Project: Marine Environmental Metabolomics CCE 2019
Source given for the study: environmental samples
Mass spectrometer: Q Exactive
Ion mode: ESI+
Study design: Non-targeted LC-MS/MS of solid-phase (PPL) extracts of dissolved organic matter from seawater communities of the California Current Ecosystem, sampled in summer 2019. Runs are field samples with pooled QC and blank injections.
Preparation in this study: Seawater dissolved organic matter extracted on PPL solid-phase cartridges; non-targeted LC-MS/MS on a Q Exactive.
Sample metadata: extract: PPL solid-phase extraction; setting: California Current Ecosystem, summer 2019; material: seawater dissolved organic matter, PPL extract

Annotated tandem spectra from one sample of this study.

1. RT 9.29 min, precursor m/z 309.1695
126.1279 14
207.1016 15 C12H15O3+
263.1642 100 C16H23O3+ loss of CH2O2
291.1591 98 C17H23O4+ loss of H2O
309.1708 11 C17H25O5+ (precursor)
Annotation: Likely formula C17H24O5 ([M+H]+, ion C17H25O5+). (p = 0.93)

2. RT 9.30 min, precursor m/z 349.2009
95.0496 25 C6H7O+
95.0859 27 C7H11+
105.0705 28 C8H9+
107.0860 33 C8H11+
109.0653 27 C7H9O+
119.0859 34 C9H11+
121.1017 25 C9H13+
133.1012 36 C10H13+
145.1013 43 C11H13+
159.1167 35 C12H15+
161.0962 25 C11H13O+
171.1167 30 C13H15+
173.0966 29 C12H13O+
173.1320 27
187.1131 25 C13H15O+
197.1330 34 C15H17+
203.1067 36 C13H15O2+
211.1482 41 C16H19+
215.1066 25 C14H15O2+
215.1434 25 C15H19O+
225.1276 28
229.1230 40 C15H17O2+
243.1373 28
257.1538 66 C17H21O2+ loss of C3H8O3
267.1751 29 C19H23O+ loss of CH6O4
271.1701 31 C18H23O2+ loss of C2H6O3
285.1850 75 C19H25O2+ loss of CH2O2 + H2O
289.1803 32 C18H25O3+ loss of C2H4O2
295.1684 28
303.1959 81 C19H27O3+ loss of CH2O2
313.1799 55 C20H25O3+ loss of 2 H2O
314.1822 39
331.1533 27
331.1907 95 C20H27O4+ loss of H2O
332.1940 67
349.2014 100 C20H29O5+ (precursor)
Annotation: Ion formula C20H29O5+; adduct and structure open. (p = 1.00)

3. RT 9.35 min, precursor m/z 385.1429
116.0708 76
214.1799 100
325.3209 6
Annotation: No confident match or formula.

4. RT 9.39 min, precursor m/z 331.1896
81.0706 13 C6H9+
93.0705 13 C7H9+
95.0862 15 C7H11+
98.9848 13
105.0704 12 C8H9+
107.0858 21 C8H11+
109.1015 16 C8H13+
119.0860 16 C9H11+
121.1017 18 C9H13+
133.1014 18 C10H13+
145.1016 14 C11H13+
147.1171 13 C11H15+
157.1016 19 C12H13+
159.1174 17 C12H15+
169.1014 17 C13H13+
171.1175 19 C13H15+
175.1123 16 C12H15O+
183.1168 25 C14H15+
185.1329 16 C14H17+
197.1331 16 C15H17+
211.1106 22
211.1484 18 C16H19+
225.1275 13 C16H17O+
225.1637 15 C17H21+
229.1225 18 C15H17O2+
239.1799 15 C18H23+ loss of C2H4O4
257.1544 12 C17H21O2+ loss of C3H6O2
267.1743 23 C19H23O+ loss of CH2O2 + H2O
271.1347 22 C17H19O3+ loss of C3H8O
271.1687 28
285.1494 17 C18H21O3+ loss of C2H6O
285.1854 56 C19H25O2+ loss of CH2O2
295.1697 22 C20H23O2+ loss of 2 H2O
313.1429 21
313.1804 53 C20H25O3+ loss of H2O
331.1907 100 C20H27O4+ (precursor)
Annotation: Ion formula C20H27O4+; adduct and structure open. (p = 1.00)

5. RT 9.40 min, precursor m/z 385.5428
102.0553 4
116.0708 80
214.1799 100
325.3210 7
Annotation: Unassigned.

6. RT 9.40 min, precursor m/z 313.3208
142.1590 62 C9H20N+
172.1695 78 C10H22NO+
313.3210 100 C19H41N2O+ (precursor)
Annotation: Likely formula C19H40N2O ([M+H]+, ion C19H41N2O+). Likely class: Carboxylic acids and derivatives. (p = 1.00).
Candidates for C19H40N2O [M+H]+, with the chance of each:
  CCCCCCCCNCCC(=O)NCCCCCCCC (in silico) 10%
  something else 90%

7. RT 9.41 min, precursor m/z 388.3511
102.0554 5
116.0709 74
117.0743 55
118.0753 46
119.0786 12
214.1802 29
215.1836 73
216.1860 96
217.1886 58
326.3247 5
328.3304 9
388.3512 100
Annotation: No annotation.

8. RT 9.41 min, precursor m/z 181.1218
79.0549 3 C6H7+
81.0703 4 C6H9+
83.0497 1 C5H7O+ loss of C6H10O
83.0862 2 C6H11+ loss of C5H6O2
91.0545 2 C7H7+ loss of C4H10O2
93.0705 8 C7H9+ loss of C4H8O2
95.0860 10 C7H11+ loss of C4H6O2
97.0650 2 C6H9O+ loss of C5H8O
105.0705 1 C8H9+ loss of C3H8O2
107.0857 9 C8H11+ loss of C3H6O2
109.1016 4 C8H13+ loss of C3H4O2
111.0444 2 C6H7O2+ loss of C5H10
111.0808 23 C7H11O+ loss of C4H6O
111.1171 1 C8H15+ loss of C3H2O2
111.9685 4
116.9724 2
119.0858 4 C9H11+ loss of C2H6O2
121.0649 2 C8H9O+ loss of C3H8O
121.1015 9 C9H13+ loss of C2H4O2
123.0803 5 C8H11O+ loss of C3H6O
123.1165 1 C9H15+ loss of C2H2O2
125.0599 3 C7H9O2+ loss of C4H8
125.0959 4 C8H13O+ loss of C3H4O
135.0802 2 C9H11O+ loss of C2H6O
135.1168 21 C10H15+ loss of CH2O2
137.1334 1 C10H17+ loss of CO2
139.0386 1
139.0754 4 C8H11O2+ loss of C3H6
139.1118 3 C9H15O+ loss of C2H2O
153.1273 17 C10H17O+ loss of CO
163.0752 2
163.1115 5 C11H15O+ loss of H2O
164.0698 1
181.1222 100 C11H17O2+ (precursor)
Annotation: Likely formula C11H16O2 ([M+H]+, ion C11H17O2+). (p = 0.88)

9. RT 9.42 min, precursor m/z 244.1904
104.0710 5 C4H10NO2+
142.1591 13 C9H20N+
170.1539 82 C10H20NO+ loss of C3H6O2
212.1645 100 C12H22NO2+ loss of CH4O
216.1958 21 C12H26NO2+ loss of CO
244.1909 5 C13H26NO3+ (precursor)
Annotation: Likely formula C13H25NO3 ([M+H]+, ion C13H26NO3+). Likely class: Carboxylic acids and derivatives. (p = 0.99).
Candidates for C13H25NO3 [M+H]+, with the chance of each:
  CCCCCCCCN(C=O)CCC(=O)OC (in silico) 14%
  something else 86%

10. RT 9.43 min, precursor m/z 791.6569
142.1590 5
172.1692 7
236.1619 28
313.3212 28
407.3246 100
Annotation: Unknown.

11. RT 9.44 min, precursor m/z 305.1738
81.0704 23 C6H9+
93.0705 18 C7H9+
95.0862 22 C7H11+
107.0859 29 C8H11+
109.1016 21 C8H13+
119.0860 24 C9H11+
121.1016 22 C9H13+
131.0858 20 C10H11+
133.1015 26 C10H13+
135.0807 17 C9H11O+
145.1013 26 C11H13+
157.1015 35 C12H13+
159.1167 34 C12H15+
161.0966 21 C11H13O+
171.1167 28 C13H15+
173.0967 23 C12H13O+
173.1333 23
175.1120 19 C12H15O+
185.0967 17 C13H13O+
185.1332 26 C14H17+
189.0918 20 C12H13O2+
199.1122 21 C14H15O+
199.1487 25
203.1073 21 C13H15O2+
213.1642 19
227.1433 24 C16H19O+ loss of C2H6O3
231.1019 18 C14H15O3+ loss of C4H10O
231.1376 26
241.1586 28 C17H21O+ loss of CH2O2 + H2O
245.1179 23 C15H17O3+ loss of C3H8O
245.1533 33
259.1699 60 C17H23O2+ loss of CH2O2
269.1544 28 C18H21O2+ loss of 2 H2O
287.1647 74 C18H23O3+ loss of H2O
287.2009 29
305.1754 100 C18H25O4+ (precursor)
Annotation: Level 3: related to the [M+H]+ ion of parthenolide, C=C1C(=O)OC2C1CCC(C)=CCCC1(C)OC21, with +C3H4O (+56.0262 Da). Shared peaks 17, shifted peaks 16. Ion C18H25O4+, neutral C18H24O4. The link is tentative.

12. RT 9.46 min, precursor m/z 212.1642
158.1539 12 C9H20NO+ loss of C3H2O
170.1540 100 C10H20NO+ loss of C2H2O
212.1647 35 C12H22NO2+ (precursor)
Annotation: Ion formula C12H22NO2+; adduct and structure open. (p = 0.98)

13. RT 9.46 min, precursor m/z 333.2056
81.0706 13 C6H9+
95.0863 20 C7H11+
105.0705 13 C8H9+
107.0859 22 C8H11+
109.0651 12 C7H9O+
109.1017 14 C8H13+
119.0858 23 C9H11+
121.1013 23 C9H13+
131.0860 12 C10H11+
133.1015 16 C10H13+
135.0807 12 C9H11O+
145.1012 17 C11H13+
147.0807 12 C10H11O+
147.1169 17 C11H15+
149.0963 36 C10H13O+
157.1015 18 C12H13+
171.1169 23 C13H15+
173.1329 14 C13H17+
185.1318 17
195.1173 15
197.1330 13 C15H17+
213.1284 15 C15H17O+
217.1223 13 C14H17O2+
227.1435 14 C16H19O+
269.1541 13 C18H21O2+ loss of C2H8O2
269.1894 19
273.1501 15 C17H21O3+ loss of C3H8O
273.1847 12
287.1648 22 C18H23O3+ loss of C2H6O
287.2013 31 C19H27O2+ loss of CH2O2
297.1498 12
297.1855 22 C20H25O2+ loss of 2 H2O
298.1522 13
315.1595 21
315.1960 49 C20H27O3+ loss of H2O
333.2073 100 C20H29O4+ (precursor)
Annotation: Ion formula C20H29O4+; adduct and structure open. (p = 1.00)

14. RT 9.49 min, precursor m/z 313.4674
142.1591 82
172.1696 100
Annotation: No confident match or formula.

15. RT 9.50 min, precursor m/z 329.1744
83.0498 10 C5H7O+
93.0703 11 C7H9+
95.0861 14 C7H11+
107.0858 12 C8H11+
109.1014 11 C8H13+
119.0859 12 C9H11+
121.1015 11 C9H13+
133.1012 18 C10H13+
143.0857 14 C11H11+
145.1015 15 C11H13+
157.1016 16 C12H13+
159.1170 12 C12H15+
161.0965 10 C11H13O+
163.0756 10 C10H11O2+
171.1170 16 C13H15+
183.1168 17 C14H15+
185.1329 11 C14H17+
195.1172 16 C15H15+
209.1331 13 C16H17+
211.1481 11 C16H19+
223.1119 11 C16H15O+
223.1488 21 C17H19+
225.1276 10 C16H17O+
227.1433 10 C16H19O+
237.1644 13 C18H21+ loss of C2H4O4
241.1233 10 C16H17O2+ loss of C4H8O2
251.1427 13
254.2472 17
255.1381 15 C17H19O2+ loss of C3H6O2
255.1741 13
265.1591 20 C19H21O+ loss of CH2O2 + H2O
269.1537 28 C18H21O2+ loss of C2H4O2
283.1695 40 C19H23O2+ loss of CH2O2
311.1642 40 C20H23O3+ loss of H2O
311.2007 18
329.1742 100 C20H25O4+ (precursor)
Annotation: Ion formula C20H25O4+; adduct and structure open. (p = 1.00)

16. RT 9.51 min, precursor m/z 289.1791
83.0497 10 C5H7O+
105.0701 11 C8H9+
107.0857 11 C8H11+
109.1014 13 C8H13+
111.0446 12 C6H7O2+
119.0860 15 C9H11+
121.1015 11 C9H13+
133.1013 13 C10H13+
137.0960 13 C9H13O+
145.1014 15 C11H13+
147.1171 11 C11H15+
157.1012 12 C12H13+
159.1166 15 C12H15+
161.1328 19 C12H17+
171.1167 19 C13H15+
173.0962 15 C12H13O+
173.1325 14 C13H17+
175.0755 36 C11H11O2+
183.1165 11
185.1329 16 C14H17+
187.1118 18 C13H15O+
187.1474 10
189.1273 13 C13H17O+
201.1274 10 C14H17O+ loss of C4H8O2
212.1643 20
215.1083 10 C14H15O2+ loss of C4H10O
225.1636 13
229.1226 17 C15H17O2+ loss of C3H8O
229.1583 21
231.1380 41 C15H19O2+ loss of C3H6O
243.1379 11 C16H19O2+ loss of C2H6O
243.1742 33 C17H23O+ loss of CH2O2
253.1580 11
271.1341 10
271.1694 56 C18H23O2+ loss of H2O
289.1798 100 C18H25O3+ (precursor)
Annotation: Ion formula probably C18H25O3+. (p = 0.90)

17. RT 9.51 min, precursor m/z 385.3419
116.0708 76 C5H10NO2+
214.1800 100 C12H24NO2+
325.3210 6
385.3422 37 C22H45N2O3+ (precursor)
Annotation: Likely formula C22H44N2O3 ([M+H]+, ion C22H45N2O3+). Likely class: Organonitrogen compounds. (p = 0.99)

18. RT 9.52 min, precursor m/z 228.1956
84.0450 40 C4H6NO+
95.0857 3 C7H11+
98.0605 8 C5H8NO+
101.0600 2 C5H9O2+
116.0708 16 C5H10NO2+
130.0865 4 C6H12NO2+ loss of C7H14
130.1590 9 C8H20N+ loss of C5H6O2
168.1750 3 C11H22N+ loss of C2H4O2
196.1703 2 C12H22NO+ loss of CH4O
197.0964 2
228.1959 100 C13H26NO2+ (precursor)
Annotation: Likely formula C13H25NO2 ([M+H]+, ion C13H26NO2+). (p = 0.90).
Candidates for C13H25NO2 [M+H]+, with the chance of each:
  methyl 3-(octylamino)but-2-enoate, CCCCCCCCNC(C)=CC(=O)OC 16%
  something else 84%
